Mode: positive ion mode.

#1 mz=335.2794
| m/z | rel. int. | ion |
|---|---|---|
| 81.0701 | 31 |  |
| 83.0858 | 37 |  |
| 85.1014 | 210 | C6H13+ |
| 89.0599 | 999 |  |
| 95.0856 | 40 | C7H11+ |
| 107.0704 | 48 | C4H11O3+ |
| 107.0857 | 47 | C8H11+ |
| 109.1013 | 39 |  |
| 119.0857 | 35 |  |
| 121.1014 | 35 |  |
| 133.0861 | 351 |  |
| 151.0967 | 53 | C6H15O4+ (loss of C12H24O) |
| 177.1125 | 54 |  |
| 195.1230 | 197 | C8H19O5+ (loss of C10H20) |
| 303.1965 | 31 |  |
| 303.2329 | 83 |  |
| 317.2118 | 42 |  |
| 335.2794 | 55 | C18H39O5+ precursor |
Interpretation: Likely formula C18H38O5 ([M+H]+, ion C18H39O5+). Class: Organooxygen compounds. RT = 10.2 min.
Ranked candidates for C18H38O5 [M+H]+: 2-[2-[2-(2-decoxyethoxy)ethoxy]ethoxy]ethanol, CCCCCCCCCCOCCOCCOCCOCCO (30%); 2-[2-[2-[2-(3-methylnonoxy)ethoxy]ethoxy]ethoxy]ethanol, CCCCCCC(C)CCOCCOCCOCCOCCO (7%); 2-[2-[2-[2-(8-methylnonoxy)ethoxy]ethoxy]ethoxy]ethanol, CC(C)CCCCCCCOCCOCCOCCOCCO (6%); 2-[2-[2-[2-(7-methylnonoxy)ethoxy]ethoxy]ethoxy]ethanol, CCC(C)CCCCCCOCCOCCOCCOCCO (3%); not listed (54%)

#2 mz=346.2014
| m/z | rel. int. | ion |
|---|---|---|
| 81.0702 | 58 | C6H9+ |
| 95.0857 | 85 | C7H11+ |
| 107.0858 | 68 | C8H11+ |
| 109.1014 | 64 | C8H13+ |
| 119.0858 | 61 | C9H11+ |
| 121.1012 | 53 | C9H13+ |
| 135.1168 | 72 | C10H15+ |
| 223.1122 | 407 |  |
| 233.1544 | 69 | C15H21O2+ (loss of C5H7NO2) |
| 240.2327 | 161 |  |
| 245.1313 | 86 |  |
| 265.1227 | 999 | C18H17O2+ (loss of C2H11NO2) |
| 269.1537 | 68 | C18H21O2+ (loss of C2H7NO2) |
| 297.1494 | 632 | C19H21O3+ (loss of CH7NO) |
| 297.1841 | 80 |  |
| 311.1641 | 53 | C20H23O3+ (loss of H2O + NH3) |
| 311.2015 | 65 |  |
| 329.2117 | 69 |  |
Interpretation: Likely formula C20H24O4 ([M+NH4]+, ion C20H28NO4+). RT = 10.2 min

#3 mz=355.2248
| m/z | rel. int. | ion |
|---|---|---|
| 83.0858 | 185 | C6H11+ |
| 95.0856 | 12 |  |
| 98.9843 | 272 | H4O4P+ |
| 101.0963 | 219 | C6H13O+ |
| 109.1014 | 12 |  |
| 125.0000 | 72 | C2H6O4P+ |
| 143.0106 | 160 | C2H8O5P+ |
| 199.0732 | 999 | C6H16O5P+ (loss of C10H20O) |
| 255.1360 | 251 | C10H24O5P+ (loss of C6H12O) |
| 299.1623 | 115 | C12H28O6P+ (loss of C4H8) |
| 355.2259 | 82 | C16H36O6P+ precursor |
Interpretation: Likely formula C16H35O6P ([M+H]+, ion C16H36O6P+). Class: Organic phosphoric acids and derivatives. RT = 10.2 min.
Ranked candidates for C16H35O6P [M+H]+: CCCCOCCOP(=O)(OCCCC)OCCOCCCC (in silico) (22%); not listed (78%)

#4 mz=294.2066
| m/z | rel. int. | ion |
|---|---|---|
| 161.0962 | 335 | C11H13O+ (loss of C6H15NO2) |
| 163.0755 | 11 |  |
| 165.0547 | 190 | C9H9O3+ (loss of C8H19N) |
| 175.1119 | 96 | C12H15O+ (loss of C5H13NO2) |
| 179.1067 | 83 | C11H15O2+ (loss of C6H13NO) |
| 203.1067 | 433 |  |
| 219.1381 | 13 |  |
| 221.1174 | 999 | C13H17O3+ (loss of C4H11N) |
| 277.1798 | 24 |  |
| 294.2060 | 11 | C17H28NO3+ precursor |
Interpretation: The ion is C17H28NO3+. Class: Benzene and substituted derivatives. RT = 10.2 min

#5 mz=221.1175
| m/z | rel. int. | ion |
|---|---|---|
| 95.0857 | 16 |  |
| 105.0702 | 27 |  |
| 107.0857 | 15 |  |
| 109.0651 | 14 |  |
| 119.0857 | 24 |  |
| 133.1013 | 51 |  |
| 137.0599 | 153 | C8H9O2+ (loss of C5H8O) |
| 147.0805 | 23 |  |
| 147.1169 | 31 |  |
| 151.0761 | 26 |  |
| 161.0963 | 620 | C11H13O+ (loss of C2H4O2) |
| 161.1322 | 24 |  |
| 165.0549 | 999 | C9H9O3+ (loss of C4H8) |
| 175.1120 | 149 | C12H15O+ (loss of CH2O2) |
| 179.1069 | 709 | C11H15O2+ (loss of C2H2O) |
| 193.1227 | 46 | C12H17O2+ (loss of CO) |
| 203.1068 | 155 | C13H15O2+ (loss of H2O) |
| 221.1174 | 898 | C13H17O3+ precursor |
Interpretation: The ion is C13H17O3+. RT = 10.3 min

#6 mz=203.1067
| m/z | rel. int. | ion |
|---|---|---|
| 95.0854 | 70 | C7H11+ (loss of C6H4O2) |
| 105.0700 | 125 | C8H9+ (loss of C5H6O2) |
| 107.0854 | 61 | C8H11+ (loss of C5H4O2) |
| 109.1011 | 45 |  |
| 119.0855 | 146 | C9H11+ (loss of C4H4O2) |
| 133.1012 | 184 |  |
| 143.0857 | 73 | C11H11+ (loss of C2H4O2) |
| 145.1015 | 54 |  |
| 147.0804 | 62 | C10H11O+ (loss of C3H4O) |
| 147.1170 | 135 | C11H15+ (loss of C2O2) |
| 157.1015 | 151 | C12H13+ (loss of CH2O2) |
| 159.1172 | 60 | C12H15+ (loss of CO2) |
| 161.0963 | 999 | C11H13O+ (loss of C2H2O) |
| 161.1324 | 84 |  |
| 170.1088 | 116 |  |
| 175.1118 | 230 | C12H15O+ (loss of CO) |
| 185.1328 | 364 |  |
| 203.1067 | 575 | C13H15O2+ precursor |
Interpretation: The ion is C13H15O2+. Co-elutes with scan 4, which gives this ion as a fragment: possibly formed in the source. RT = 10.3 min

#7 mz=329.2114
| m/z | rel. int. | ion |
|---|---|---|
| 81.0701 | 285 | C6H9+ |
| 95.0856 | 417 | C7H11+ |
| 107.0857 | 332 | C8H11+ |
| 109.0650 | 206 | C7H9O+ |
| 109.1013 | 324 | C8H13+ |
| 119.0856 | 254 | C9H11+ |
| 121.1014 | 228 | C9H13+ |
| 133.1013 | 373 |  |
| 145.1014 | 276 |  |
| 147.1168 | 202 | C11H15+ (loss of C10H14O3) |
| 151.1118 | 230 | C10H15O+ (loss of C11H14O2) |
| 159.1169 | 256 | C12H15+ (loss of C9H14O3) |
| 171.1169 | 232 | C13H15+ (loss of C8H14O3) |
| 173.1327 | 225 | C13H17+ (loss of C8H12O3) |
| 297.1493 | 308 |  |
| 297.1851 | 293 | C20H25O2+ (loss of CH4O) |
| 311.2006 | 240 | C21H27O2+ (loss of H2O) |
| 329.2111 | 999 | C21H29O3+ precursor |
Interpretation: The ion is C21H29O3+. RT = 10.3 min

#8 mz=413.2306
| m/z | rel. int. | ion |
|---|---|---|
| 81.0702 | 97 | C6H9+ |
| 83.0858 | 215 | C6H11+ |
| 95.0857 | 94 | C7H11+ |
| 98.9843 | 197 | H4O4P+ |
| 101.0963 | 168 | C6H13O+ |
| 107.0856 | 90 | C8H11+ |
| 109.1012 | 90 | C8H13+ |
| 119.0858 | 79 | C9H11+ |
| 121.1012 | 91 | C9H13+ |
| 125.0000 | 124 | C2H6O4P+ |
| 133.1014 | 83 |  |
| 138.9793 | 351 | C2H4O5P+ |
| 145.1014 | 83 |  |
| 156.9899 | 999 | C2H6O6P+ |
| 183.0058 | 92 | C4H8O6P+ |
| 213.0524 | 536 | C6H14O6P+ |
| 313.1416 | 364 | C12H26O7P+ (loss of C6H12O) |
| 413.2289 | 163 | C18H38O8P+ precursor |
Interpretation: Likely formula C18H37O8P ([M+H]+, ion C18H38O8P+). RT = 10.3 min.
Ranked candidates for C18H37O8P [M+H]+: CCCCOCCOP(=O)(OCCOCCCC)OCC(=O)OCCCC (in silico) (17%); not listed (83%)

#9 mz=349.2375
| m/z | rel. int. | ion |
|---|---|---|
| 81.0701 | 540 | C6H9+ |
| 93.0700 | 436 | C7H9+ |
| 95.0856 | 678 | C7H11+ |
| 105.0700 | 482 | C8H9+ |
| 107.0857 | 605 | C8H11+ |
| 109.0651 | 405 | C7H9O+ |
| 109.1013 | 999 | C8H13+ |
| 119.0857 | 590 | C9H11+ |
| 121.1014 | 587 | C9H13+ |
| 123.1171 | 418 | C9H15+ |
| 133.1014 | 691 |  |
| 145.1012 | 507 |  |
| 147.0810 | 462 | C10H11O+ |
| 151.1122 | 513 | C10H15O+ (loss of C11H18O3) |
| 159.1169 | 431 | C12H15+ (loss of C9H18O4) |
| 161.0962 | 589 | C11H13O+ (loss of C10H20O3) |
| 243.1012 | 471 |  |
| 261.1842 | 425 | C17H25O2+ (loss of C4H8O2) |
Interpretation: The ion is C21H33O4+. RT = 10.3 min

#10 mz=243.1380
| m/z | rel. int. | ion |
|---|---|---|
| 95.0493 | 452 | C6H7O+ (loss of C10H12O) |
| 105.0700 | 107 | C8H9+ (loss of C8H10O2) |
| 109.1014 | 72 | C8H13+ (loss of C8H6O2) |
| 119.0857 | 309 | C9H11+ (loss of C7H8O2) |
| 133.1014 | 95 |  |
| 143.0857 | 76 | C11H11+ (loss of C5H8O2) |
| 145.1014 | 139 |  |
| 157.1012 | 69 | C12H13+ (loss of C4H6O2) |
| 159.0807 | 142 | C11H11O+ (loss of C5H8O) |
| 159.1171 | 117 | C12H15+ (loss of C4H4O2) |
| 161.0963 | 320 | C11H13O+ (loss of C5H6O) |
| 183.1172 | 98 | C14H15+ (loss of C2H4O2) |
| 185.0963 | 242 | C13H13O+ (loss of C3H6O) |
| 200.1197 | 82 | C14H16O+• |
| 201.0914 | 60 | C13H13O2+ (loss of C3H6) |
| 201.1275 | 548 | C14H17O+ (loss of C2H2O) |
| 228.1151 | 67 | C15H16O2+• |
| 243.1381 | 999 | C16H19O2+ precursor |
Interpretation: The ion is C16H19O2+. RT = 10.3 min

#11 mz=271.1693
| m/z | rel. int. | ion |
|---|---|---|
| 85.0286 | 69 | C4H5O2+ (loss of C14H18) |
| 109.0650 | 78 | C7H9O+ (loss of C11H14O) |
| 119.0856 | 72 | C9H11+ (loss of C9H12O2) |
| 133.1014 | 124 |  |
| 149.0963 | 66 | C10H13O+ (loss of C8H10O) |
| 151.0758 | 76 | C9H11O2+ (loss of C9H12) |
| 169.1016 | 128 | C13H13+ (loss of C5H10O2) |
| 171.1171 | 96 | C13H15+ (loss of C5H8O2) |
| 183.1174 | 110 | C14H15+ (loss of C4H8O2) |
| 187.1118 | 95 | C13H15O+ (loss of C5H8O) |
| 197.0963 | 141 | C14H13O+ (loss of C4H10O) |
| 211.1127 | 82 | C15H15O+ (loss of C3H8O) |
| 211.1483 | 164 | C16H19+ (loss of C2H4O2) |
| 213.1278 | 86 | C15H17O+ (loss of C3H6O) |
| 215.1073 | 87 | C14H15O2+ (loss of C4H8) |
| 225.1642 | 109 | C17H21+ (loss of CH2O2) |
| 253.1591 | 101 | C18H21O+ (loss of H2O) |
| 271.1696 | 999 | C18H23O2+ precursor |
Interpretation: The ion is C18H23O2+. RT = 10.4 min

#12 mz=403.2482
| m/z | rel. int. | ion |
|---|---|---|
| 91.0542 | 122 | C7H7+ |
| 95.0856 | 651 | C7H11+ |
| 105.0700 | 230 | C8H9+ |
| 107.0856 | 179 | C8H11+ |
| 109.1014 | 155 | C8H13+ |
| 119.0856 | 212 | C9H11+ |
| 131.0855 | 136 | C10H11+ |
| 133.1013 | 999 |  |
| 137.0962 | 219 | C9H13O+ |
| 149.0963 | 180 | C10H13O+ |
| 151.0755 | 171 | C9H11O2+ |
| 161.1326 | 449 | C12H17+ |
| 169.0863 | 267 | C9H13O3+ |
| 177.0910 | 155 | C11H13O2+ |
| 195.1017 | 166 | C11H15O3+ |
| 329.0171 | 144 |  |
| 385.2394 | 120 |  |
| 403.2467 | 123 | C24H35O5+ precursor |
Interpretation: The ion is C24H35O5+. RT = 10.4 min

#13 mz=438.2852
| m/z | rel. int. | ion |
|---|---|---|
| 81.0701 | 422 | C6H9+ |
| 93.0701 | 417 | C7H9+ |
| 95.0856 | 999 | C7H11+ |
| 107.0856 | 697 | C8H11+ |
| 109.1013 | 963 | C8H13+ |
| 119.0857 | 388 | C9H11+ |
| 121.1012 | 384 | C9H13+ |
| 123.0806 | 373 | C8H11O+ |
| 127.1119 | 507 | C8H15O+ |
| 133.1013 | 519 |  |
| 135.0807 | 350 | C9H11O+ |
| 137.0961 | 504 | C9H13O+ |
| 149.0965 | 609 | C10H13O+ |
| 151.0757 | 510 | C9H11O2+ |
| 169.0864 | 940 | C9H13O3+ |
| 195.1017 | 637 | C11H15O3+ |
| 213.1114 | 659 |  |
| 403.2473 | 876 | C24H35O5+ (loss of H2O + NH3) |
Interpretation: Likely formula C24H36O6 ([M+NH4]+, ion C24H40NO6+). RT = 10.4 min

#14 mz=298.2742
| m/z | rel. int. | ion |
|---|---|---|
| 81.0702 | 871 | C6H9+ |
| 83.0858 | 447 | C6H11+ |
| 85.1014 | 228 | C6H13+ |
| 95.0857 | 999 | C7H11+ |
| 97.1013 | 482 | C7H13+ |
| 109.1014 | 484 | C8H13+ (loss of C10H23NO2) |
| 121.1012 | 245 | C9H13+ (loss of C9H23NO2) |
| 123.1170 | 218 | C9H15+ (loss of C9H21NO2) |
| 133.1013 | 240 |  |
| 137.1327 | 223 | C10H17+ (loss of C8H19NO2) |
| 147.1168 | 220 | C11H15+ (loss of C7H21NO2) |
| 155.1433 | 426 | C10H19O+ (loss of C8H17NO) |
| 245.2267 | 545 | C18H29+ (loss of 2 H2O + NH3) |
| 263.2374 | 631 | C18H31O+ (loss of H2O + NH3) |
| 266.1260 | 200 |  |
| 280.2639 | 244 | C18H34NO+ (loss of H2O) |
| 281.2473 | 299 | C18H33O2+ (loss of NH3) |
| 298.2752 | 369 | C18H36NO2+ precursor |
Interpretation: The ion is C18H36NO2+. Class: Fatty Acyls. RT = 10.4 min

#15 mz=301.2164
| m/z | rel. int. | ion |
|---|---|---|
| 107.0856 | 440 | C8H11+ (loss of C12H18O2) |
| 109.1013 | 379 | C8H13+ (loss of C12H16O2) |
| 133.1013 | 184 |  |
| 135.1169 | 78 | C10H15+ (loss of C10H14O2) |
| 143.0857 | 65 | C11H11+ (loss of C9H18O2) |
| 151.1119 | 401 | C10H15O+ (loss of C10H14O) |
| 157.1013 | 109 | C12H13+ (loss of C8H16O2) |
| 171.1169 | 161 | C13H15+ (loss of C7H14O2) |
| 185.1326 | 117 | C14H17+ (loss of C6H12O2) |
| 199.1482 | 113 | C15H19+ (loss of C5H10O2) |
| 215.1796 | 87 | C16H23+ (loss of C4H6O2) |
| 240.1876 | 87 |  |
| 241.1599 | 97 | C17H21O+ (loss of C3H8O) |
| 241.1953 | 999 | C18H25+ (loss of C2H4O2) |
| 259.2059 | 356 | C18H27O+ (loss of C2H2O) |
| 265.1954 | 66 | C20H25+ (loss of 2 H2O) |
| 283.2058 | 859 | C20H27O+ (loss of H2O) |
| 301.2163 | 181 | C20H29O2+ precursor |
Interpretation: The ion is C20H29O2+. RT = 10.4 min

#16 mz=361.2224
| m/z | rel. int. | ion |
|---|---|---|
| 81.0700 | 11 |  |
| 107.0855 | 15 |  |
| 109.1012 | 14 |  |
| 111.0078 | 60 | C5H3O3+ |
| 119.0856 | 16 |  |
| 129.0183 | 999 | C5H5O4+ |
| 133.1012 | 10 |  |
| 139.0027 | 42 |  |
| 145.1010 | 11 |  |
| 157.0134 | 59 | C6H5O5+ |
| 185.0811 | 420 | C9H13O4+ (loss of C9H20O3) |
| 221.1330 | 14 |  |
| 249.1271 | 12 |  |
| 259.1543 | 23 |  |
| 280.1418 | 15 |  |
| 329.1752 | 28 |  |
| 346.0561 | 17 |  |
Interpretation: Neutral formula C18H32O7 ([M+H]+); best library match Tributyl citrate, SMILES CCCCOC(=O)CC(O)(CC(=O)OCCCC)C(=O)OCCCC. Stereochemistry is not determined. Compound class: Carboxylic acids and derivatives. RT = 10.4 min

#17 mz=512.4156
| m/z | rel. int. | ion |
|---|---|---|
| 81.0701 | 15 |  |
| 85.1013 | 38 |  |
| 87.0443 | 27 |  |
| 89.0598 | 999 | C4H9O2+ |
| 93.0698 | 14 |  |
| 107.0856 | 18 |  |
| 109.1013 | 29 |  |
| 119.0857 | 14 |  |
| 133.0860 | 795 |  |
| 135.0806 | 13 |  |
| 159.1170 | 14 |  |
| 177.1123 | 174 | C8H17O4+ |
| 195.1226 | 15 |  |
| 221.1383 | 42 | C10H21O5+ |
| 239.1490 | 40 | C10H23O6+ |
| 283.1751 | 45 | C12H27O7+ |
| 327.2016 | 460 | C14H31O8+ (loss of C12H27N) |
| 495.3889 | 26 |  |
Interpretation: Likely formula C26H54O8 ([M+NH4]+, ion C26H58NO8+). Class: Organooxygen compounds. RT = 10.5 min.
Ranked candidates for C26H54O8 [M+NH4]+: Dodecylheptaglycol, CCCCCCCCCCCCOCCOCCOCCOCCOCCOCCOCCO (30%); CCCCCCCCCCC(C)OCCOCCOCCOCCOCCOCCOCCO (in silico) (5%); not listed (65%)

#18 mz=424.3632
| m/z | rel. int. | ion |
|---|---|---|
| 85.1013 | 47 | C6H13+ |
| 87.0442 | 14 |  |
| 89.0598 | 999 |  |
| 107.0703 | 17 |  |
| 133.0859 | 804 |  |
| 151.0965 | 72 | C6H15O4+ |
| 177.1122 | 116 |  |
| 195.1227 | 56 | C8H19O5+ |
| 239.1490 | 949 | C10H23O6+ (loss of C12H27N) |
| 407.3366 | 32 |  |
Interpretation: [M+NH4]+ of C22H46O6: Laureth-5, CCCCCCCCCCCCOCCOCCOCCOCCOCCO, or an isomer much like it. Class: Organooxygen compounds. RT = 10.5 min.
Ranked candidates for C22H46O6 [M+NH4]+: Laureth-5, CCCCCCCCCCCCOCCOCCOCCOCCOCCO (49%); not listed (51%)

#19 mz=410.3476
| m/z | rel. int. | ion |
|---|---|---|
| 81.0701 | 202 | C6H9+ |
| 85.1013 | 170 | C6H13+ |
| 89.0598 | 999 |  |
| 93.0700 | 194 | C7H9+ |
| 94.0652 | 152 |  |
| 95.0856 | 284 | C7H11+ |
| 105.0700 | 170 | C8H9+ |
| 107.0856 | 224 | C8H11+ |
| 109.1013 | 348 | C8H13+ |
| 119.0856 | 216 | C9H11+ |
| 121.1013 | 185 | C9H13+ |
| 133.0860 | 535 |  |
| 133.1010 | 191 |  |
| 138.0915 | 552 |  |
| 145.1011 | 212 |  |
| 195.1214 | 140 |  |
| 239.1495 | 355 | C10H23O6+ (loss of C11H25N) |
| 393.3208 | 222 | C21H45O6+ (loss of NH3) |
Interpretation: The ion is C21H48NO6+. Class: Organooxygen compounds. RT = 10.5 min

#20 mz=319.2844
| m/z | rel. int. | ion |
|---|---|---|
| 81.0701 | 36 |  |
| 85.1014 | 188 | C6H13+ |
| 89.0598 | 999 |  |
| 95.0856 | 43 |  |
| 107.0704 | 51 | C4H11O3+ |
| 107.0854 | 42 |  |
| 109.1013 | 40 |  |
| 119.0857 | 52 |  |
| 121.1014 | 50 |  |
| 123.0805 | 40 |  |
| 123.1174 | 31 |  |
| 133.0860 | 200 |  |
| 147.1172 | 31 |  |
| 151.0967 | 792 | C6H15O4+ (loss of C12H24) |
| 161.1324 | 37 |  |
| 287.1646 | 39 |  |
| 287.2003 | 49 |  |
| 301.2172 | 36 |  |
Interpretation: Level 3: C18H38O4 | [M+H]+ | Triethylene Glycol Monododecyl Ether or isomer | CCCCCCCCCCCCOCCOCCOCCO Chain isomers are possible. RT = 10.5 min

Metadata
Source given for the study: Ocean Environmental Samples
Instrument: Q Exactive
Method: Q Exactive
Study: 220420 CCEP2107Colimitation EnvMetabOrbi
